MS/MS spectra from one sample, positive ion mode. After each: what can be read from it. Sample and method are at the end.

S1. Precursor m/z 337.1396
**STRONG, > 40 %** 337.139 [C16H21N2O6+ (precursor)]
**MEDIUM, 10–40 %** 291.133 305.113 [C15H17N2O5+] 319.129 [C16H19N2O5+]
**WEAK, ≤ 10 %** 95.049 [C6H7O+] 111.044 [C6H7O2+] 124.076 [C7H10NO+] 136.076 [C8H10NO+] 150.055 [C8H8NO2+] 157.101 [C12H13+] 159.117 [C12H15+] 161.096 [C11H13O+] 173.096 [C12H13O+] 185.096 [C13H13O+] 187.112 [C13H15O+] 199.076 [C13H11O2+] 199.112 [C14H15O+] 213.092 [C14H13O2+] 220.097 [C12H14NO3+] 227.107 [C15H15O2+] 230.118 [C14H16NO2+] 247.144 [C14H19N2O2+] 259.105 [C11H17NO6+•] 261.124 [C14H17N2O3+] 273.116 274.107 [C15H16NO4+] 275.139 [C15H19N2O3+] 277.119 [C14H17N2O4+] 287.102 [C15H15N2O4+] 293.150 [C15H21N2O4+] 301.114 302.103 [C16H16NO5+] 305.149 319.091 319.166 320.114 [C16H18NO6+]
Interpretation: Ion formula C16H21N2O6+; adduct and structure open. Estimated probability 0.99. RT 175 s.

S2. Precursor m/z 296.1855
**STRONG, > 40 %** 296.185 [C16H26NO4+ (precursor)]
**MEDIUM, 10–40 %** 95.049 [C6H7O+]
**WEAK, ≤ 10 %** 83.050 [C5H7O+] 97.065 [C6H9O+] 109.065 [C7H9O+] 119.086 [C9H11+] 123.081 [C8H11O+] 125.060 [C7H9O2+] 139.076 [C8H11O2+] 155.070 [C8H11O3+] 165.091 [C10H13O2+] 183.102 [C10H15O3+] 190.087 208.170 [C13H22NO+] 218.081 222.149 [C13H20NO2+] 225.113 [C12H17O4+] 232.096 232.134 [C14H18NO2+] 234.113 [C13H16NO3+] 236.093 236.128 [C13H18NO3+] 236.165 [C14H22NO2+] 243.123 250.109 250.142 251.139 260.091 260.129 264.087 264.124 278.067 278.103 278.141 278.176 [C16H24NO3+] 279.133
Interpretation: Ion formula probably C16H26NO4+. Estimated probability 0.80. RT 177 s.

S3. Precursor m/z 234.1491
**STRONG, > 40 %** 234.149 [C14H20NO2+ (precursor)]
**MEDIUM, 10–40 %** 142.086 [C7H12NO2+] 152.071 [C8H10NO2+] 170.081
**WEAK, ≤ 10 %** 82.065 [C5H8N+] 83.049 [C5H7O+] 84.044 [C4H6NO+] 86.060 [C4H8NO+] 97.065 [C6H9O+] 98.060 [C5H8NO+] 100.076 [C5H10NO+] 110.060 [C6H8NO+] 111.044 [C6H7O2+] 124.076 [C7H10NO+] 125.060 [C7H9O2+] 126.055 [C6H8NO2+] 128.071 [C6H10NO2+] 143.070 146.096 [C10H12N+] 157.086 160.076 [C10H10NO+] 160.097 160.112 [C11H14N+] 174.091 [C11H12NO+] 174.127 [C12H16N+] 184.097 185.044 188.003 188.106 [C12H14NO+] 188.143 [C13H18N+] 190.122 [C12H16NO+] 202.107 202.123 [C13H16NO+] 216.102 216.138 [C14H18NO+] 217.098
Interpretation: Ion formula C14H20NO2+; adduct and structure open. Estimated probability 0.97. RT 180 s.

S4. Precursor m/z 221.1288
**STRONG, > 40 %** 203.118 [C12H15N2O+] 221.130 [C12H17N2O2+ (precursor)]
**WEAK, ≤ 10 %** 83.049 85.028 93.070 94.065 [C6H8N+] 97.028 [C5H5O2+] 101.060 105.070 [C8H9+] 108.081 111.044 [C6H7O2+] 119.086 124.076 [C7H10NO+] 129.055 131.086 133.065 133.101 [C10H13+] 147.081 147.117 148.100 159.081 160.100 161.060 [C10H9O2+] 161.096 [C11H13O+] 162.091 175.075 [C11H11O2+] 175.111 175.124 [C11H15N2+] 176.107 177.139 [C11H17N2+] 185.059 188.094 189.103 193.134 203.069 204.102
Interpretation: Likely formula C12H16N2O2 ([M+H]+, ion C12H17N2O2+). Estimated probability 0.73. RT 182 s.

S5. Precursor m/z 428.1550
**STRONG, > 40 %** 329.101 [C18H17O6+] 347.114 [C18H19O7+] 365.125 375.105 393.118 [C19H21O9+] 411.128 [C19H23O10+]
**MEDIUM, 10–40 %** 83.049 [C5H7O+] 85.029 [C4H5O2+] 95.049 [C6H7O+] 97.028 [C5H5O2+] 99.044 [C5H7O2+] 101.060 [C5H9O2+] 111.044 [C6H7O2+] 113.060 [C6H9O2+] 115.076 [C6H11O2+] 127.039 [C6H7O3+] 143.071 [C7H11O3+] 151.097 [C6H15O4+] 169.050 [C8H9O4+] 201.091 [C13H13O2+] 227.107 [C15H15O2+] 231.102 [C14H15O3+] 241.086 257.118 [C16H17O3+] 283.096 [C17H15O4+] 285.113 [C17H17O4+] 287.091 [C16H15O5+] 301.107 [C17H17O5+] 319.119 329.139 348.182 357.098 [C19H17O7+] 357.133 375.152 [C16H25NO9+•] 410.149 428.156 [C19H26NO10+ (precursor)]
Interpretation: Ion formula C19H26NO10+; adduct and structure open. Estimated probability 1.00. RT 182 s.

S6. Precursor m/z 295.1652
**STRONG, > 40 %** 295.166 [C15H23N2O4+ (precursor)]
**MEDIUM, 10–40 %** 277.118 277.155 [C15H21N2O3+]
**WEAK, ≤ 10 %** 109.065 [C7H9O+] 110.060 [C6H8NO+] 119.086 [C9H11+] 124.076 [C7H10NO+] 125.060 [C7H9O2+] 127.039 [C6H7O3+] 135.080 [C9H11O+] 136.062 145.101 [C11H13+] 147.081 [C10H11O+] 157.101 [C12H13+] 159.081 [C11H11O+] 161.096 [C11H13O+] 161.108 [C10H13N2+] 162.092 [C10H12NO+] 165.091 [C10H13O2+] 175.076 [C11H11O2+] 180.102 [C10H14NO2+] 189.090 219.113 [C12H15N2O2+] 231.102 [C14H15O3+] 232.097 [C13H14NO3+] 233.128 [C13H17N2O2+] 235.111 249.122 249.160 [C14H21N2O2+] 250.106 250.144 [C14H20NO3+] 259.144 [C15H19N2O2+] 263.104 263.138 278.104 278.137
Interpretation: Ion formula C15H23N2O4+; adduct and structure open. Estimated probability 0.91. RT 184 s.

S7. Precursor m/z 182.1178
**STRONG, > 40 %** 164.107 [C10H14NO+] 182.118 [C10H16NO2+ (precursor)]
**WEAK, ≤ 10 %** 136.112 149.084
Interpretation: Likely formula C10H15NO2 ([M+H]+, ion C10H16NO2+). Estimated probability 0.98. RT 186 s.

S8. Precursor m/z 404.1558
**STRONG, > 40 %** 305.102 [C16H17O6+] 323.112 [C16H19O7+] 333.096 [C17H17O7+] 341.122 351.107 [C17H19O8+] 369.118 [C17H21O9+]
**MEDIUM, 10–40 %** 110.060 111.044 [C6H7O2+] 121.065 [C8H9O+] 137.060 [C8H9O2+] 163.075 [C10H11O2+] 201.091 [C13H13O2+] 217.088 221.081 [C12H13O4+] 231.102 [C14H15O3+] 243.101 245.081 [C14H13O4+] 259.096 [C15H15O4+] 261.112 [C15H17O4+] 263.091 [C14H15O5+] 277.107 [C15H17O5+] 281.102 [C14H17O6+] 287.092 [C16H15O5+] 291.087 [C15H15O6+] 295.118 [C15H19O6+] 305.139 309.096 [C15H17O7+] 323.075 333.134 337.090 351.145 369.155 386.128 386.168 387.126 404.157 [C17H26NO10+ (precursor)]
Interpretation: Ion formula C17H26NO10+; adduct and structure open. Estimated probability 0.99. RT 189 s.

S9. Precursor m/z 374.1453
**STRONG, > 40 %** 247.097 [C14H15O4+] 275.091 [C15H15O5+] 293.102 [C15H17O6+] 311.113 [C15H19O7+] 321.097 [C16H17O7+] 321.134 339.108 [C16H19O8+] 339.144 357.116
**MEDIUM, 10–40 %** 159.081 [C11H11O+] 161.096 [C11H13O+] 173.097 [C12H13O+] 175.076 [C11H11O2+] 187.076 [C12H11O2+] 189.091 [C12H13O2+] 201.092 [C13H13O2+] 203.106 [C13H15O2+] 205.086 [C12H13O3+] 215.071 [C13H11O3+] 215.107 [C14H15O2+] 219.102 [C13H15O3+] 229.086 [C14H13O3+] 231.101 [C14H15O3+] 233.081 [C13H13O4+] 249.113 [C14H17O4+] 251.091 [C13H15O5+] 257.117 261.074 265.107 [C14H17O5+] 275.128 277.108 [C15H17O5+] 279.086 [C14H15O6+] 293.137 303.087 [C16H15O6+] 303.123 307.082 [C15H15O7+]
Interpretation: Likely formula C16H20O9 ([M+NH4]+, ion C16H24NO9+). Estimated probability 0.98. RT 189 s.

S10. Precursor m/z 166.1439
**STRONG, > 40 %** 117.091 [C6H13O2+] 131.107 [C7H15O2+] 149.117 [C7H17O3+]
**MEDIUM, 10–40 %** 110.060 138.055 138.091 148.075
**WEAK, ≤ 10 %** 79.054 81.070 93.070 95.086 96.081 99.080 106.065 110.097 120.081 120.089 121.065 124.076 134.061 138.101 142.967 143.086
Interpretation: Likely formula C7H16O3 ([M+NH4]+, ion C7H20NO3+). Estimated probability 0.94. RT 190 s.

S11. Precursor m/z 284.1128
**STRONG, > 40 %** 266.102 [C13H16NO5+] 284.113 [C13H18NO6+ (precursor)]
**MEDIUM, 10–40 %** 107.086 [C8H11+] 124.076 [C7H10NO+] 151.076 [C9H11O2+] 192.102 [C11H14NO2+] 220.096 238.107 [C12H16NO4+] 266.146 266.177 267.130
**WEAK, ≤ 10 %** 109.065 [C7H9O+] 110.060 [C6H8NO+] 119.086 [C9H11+] 131.085 [C10H11+] 133.065 [C9H9O+] 138.091 [C8H12NO+] 149.096 [C10H13O+] 162.092 [C10H12NO+] 177.091 [C11H13O2+] 178.086 [C10H12NO2+] 194.118 [C11H16NO2+] 206.080 206.118 [C12H16NO2+] 210.113 [C11H16NO3+] 210.149 220.061 [C11H10NO4+] 221.081 [C12H13O4+] 224.090 224.165 248.056 248.091 [C13H14NO4+] 249.114 252.087 [C12H14NO5+] 252.126 266.068
Interpretation: Likely formula C13H17NO6 ([M+H]+, ion C13H18NO6+). Estimated probability 0.91. RT 190 s.

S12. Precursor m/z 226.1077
**STRONG, > 40 %** 208.096 [C11H14NO3+] 226.108 [C11H16NO4+ (precursor)]
**MEDIUM, 10–40 %** 109.065 [C7H9O+] 126.092 [C7H12NO+] 137.060 [C8H9O2+] 166.086 [C9H12NO2+] 166.159 180.102 [C10H14NO2+] 208.134
**WEAK, ≤ 10 %** 84.081 [C5H10N+] 91.054 [C7H7+] 93.070 [C7H9+] 95.049 [C6H7O+] 110.060 [C6H8NO+] 117.102 121.101 [C9H13+] 124.076 [C7H10NO+] 135.080 [C9H11O+] 137.097 [C9H13O+] 138.091 [C8H12NO+] 140.071 [C7H10NO2+] 148.076 [C9H10NO+] 152.071 [C8H10NO2+] 152.144 153.138 162.091 [C10H12NO+] 166.123 180.139 184.098 [C9H14NO3+] 190.086 [C11H12NO2+] 194.045 194.082 [C10H12NO3+] 194.118 198.114 [C10H16NO3+] 208.171 209.081 [C11H13O4+]
Interpretation: Likely formula C11H15NO4 ([M+H]+, ion C11H16NO4+). Estimated probability 0.83. RT 191 s.

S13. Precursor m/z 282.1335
**STRONG, > 40 %** 264.123 [C14H18NO4+] 282.134 [C14H20NO5+ (precursor)]
**MEDIUM, 10–40 %** 190.086 [C11H12NO2+] 204.102 [C12H14NO2+] 236.128 [C13H18NO3+] 250.106
**WEAK, ≤ 10 %** 83.049 84.081 109.065 124.075 162.091 [C10H12NO+] 166.073 170.118 176.107 [C11H14NO+] 178.086 190.123 194.118 208.133 218.080 218.117 [C13H16NO2+] 220.098 222.111 222.149 232.097 [C13H14NO3+] 236.092 238.180 246.077 246.111 250.071 264.088 264.158 264.195 265.118
Interpretation: Likely formula C14H19NO5 ([M+H]+, ion C14H20NO5+). Estimated probability 0.94. RT 194 s.

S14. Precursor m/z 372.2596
**STRONG, > 40 %** 89.060 [C4H9O2+] 133.086 [C6H13O3+] 327.202 [C14H31O8+]
**MEDIUM, 10–40 %** 177.112 [C8H17O4+]
**WEAK, ≤ 10 %** 87.044 107.070 195.123 221.139 239.149 [C10H23O6+] 273.112 283.175 [C12H27O7+] 291.086 291.122 309.097 319.118 337.092 337.129 354.118 355.100 355.139
Interpretation: Likely formula C16H34O8 ([M+NH4]+, ion C16H38NO8+). Class: Organooxygen compounds. Estimated probability 0.96. RT 196 s.
Candidates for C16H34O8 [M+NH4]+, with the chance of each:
- CCOCCOCCOCCOCCOCCOCCOCCO (0.20)
- not listed (0.80)

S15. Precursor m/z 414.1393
**STRONG, > 40 %** 75.044 [C3H7O2+] 99.044 [C5H7O2+] 111.044 [C6H7O2+] 125.060 [C7H9O2+] 141.055 [C7H9O3+] 169.050 [C8H9O4+] 201.076 [C9H13O5+] 315.086 [C17H15O6+] 315.123 333.097 [C17H17O7+] 333.134 343.118 351.107 [C17H19O8+] 361.090 361.130 379.102 [C18H19O9+] 379.140 397.106 397.153
**MEDIUM, 10–40 %** 83.050 [C5H7O+] 85.029 [C4H5O2+] 97.029 [C5H5O2+] 127.039 [C6H7O3+] 155.034 [C7H7O4+] 215.107 [C14H15O2+] 227.107 [C15H15O2+] 231.102 [C14H15O3+] 243.102 [C15H15O3+] 287.092 [C16H15O5+] 287.128 [C17H19O4+] 289.107 [C16H17O5+] 297.112 305.102 [C16H17O6+] 351.145 378.120 [C18H20NO8+] 396.131
Interpretation: Ion formula C18H24NO10+; adduct and structure open. Estimated probability 0.99. RT 197 s.

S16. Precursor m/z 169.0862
**STRONG, > 40 %** 111.044 [C6H7O2+] 169.086 [C9H13O3+ (precursor)]
**MEDIUM, 10–40 %** 109.065 [C7H9O+] 123.081 [C8H11O+] 151.076 [C9H11O2+]
**WEAK, ≤ 10 %** 79.054 81.070 [C6H9+] 83.049 95.049 [C6H7O+] 95.086 97.028 [C5H5O2+] 109.028 [C6H5O2+] 137.023 141.055 [C7H9O3+] 141.091
Interpretation: Likely formula C9H12O3 ([M+H]+, ion C9H13O3+). Estimated probability 0.85. RT 198 s.

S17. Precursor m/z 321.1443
**STRONG, > 40 %** 321.145 [C16H21N2O5+ (precursor)]
**MEDIUM, 10–40 %** 271.108 [C15H15N2O3+] 289.118 [C15H17N2O4+] 303.134 [C16H19N2O4+]
**WEAK, ≤ 10 %** 83.049 [C5H7O+] 97.065 [C6H9O+] 99.044 [C5H7O2+] 119.086 [C9H11+] 124.076 [C7H10NO+] 143.086 [C11H11+] 145.102 [C11H13+] 151.076 [C9H11O2+] 157.102 [C12H13+] 159.117 [C12H15+] 169.102 [C13H13+] 171.117 [C13H15+] 173.097 [C12H13O+] 178.110 187.112 [C13H15O+] 189.091 [C12H13O2+] 215.108 [C14H15O2+] 229.097 [C13H13N2O2+] 229.123 [C15H17O2+] 243.113 [C14H15N2O2+] 245.129 [C14H17N2O2+] 257.092 [C14H13N2O3+] 257.120 261.123 [C14H17N2O3+] 275.100 275.136 277.155 [C15H21N2O3+] 285.116 286.105 303.096 303.169 304.117 [C16H18NO5+]
Interpretation: Ion formula C16H21N2O5+; adduct and structure open. Estimated probability 1.00. RT 205 s.

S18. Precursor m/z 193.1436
**STRONG, > 40 %** 117.091 [C6H13O2+]
**MEDIUM, 10–40 %** 151.087
**WEAK, ≤ 10 %** 75.044 81.070 91.054 [C7H7+] 93.070 97.065 99.081 [C6H11O+] 105.070 [C8H9+] 107.086 109.065 109.076 115.075 119.049 119.086 120.053 121.065 121.076 121.101 123.081 129.070 133.065 133.101 135.081 135.092 137.060 147.081 147.117 148.076 151.112 165.055 165.091 175.074 175.088 175.112
Interpretation: Likely formula C9H20O4 ([M+H]+, ion C9H21O4+). Estimated probability 0.91. RT 207 s.

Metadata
Species named by the depositors: Coral reef
Study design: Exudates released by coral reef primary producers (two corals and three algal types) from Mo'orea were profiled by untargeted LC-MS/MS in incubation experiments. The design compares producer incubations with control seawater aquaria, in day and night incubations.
Setting: coral reef, Mo'orea (mesocosm incubation)
Material: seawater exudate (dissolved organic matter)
Title: IIN - Coral Reef Metabolites Moorea
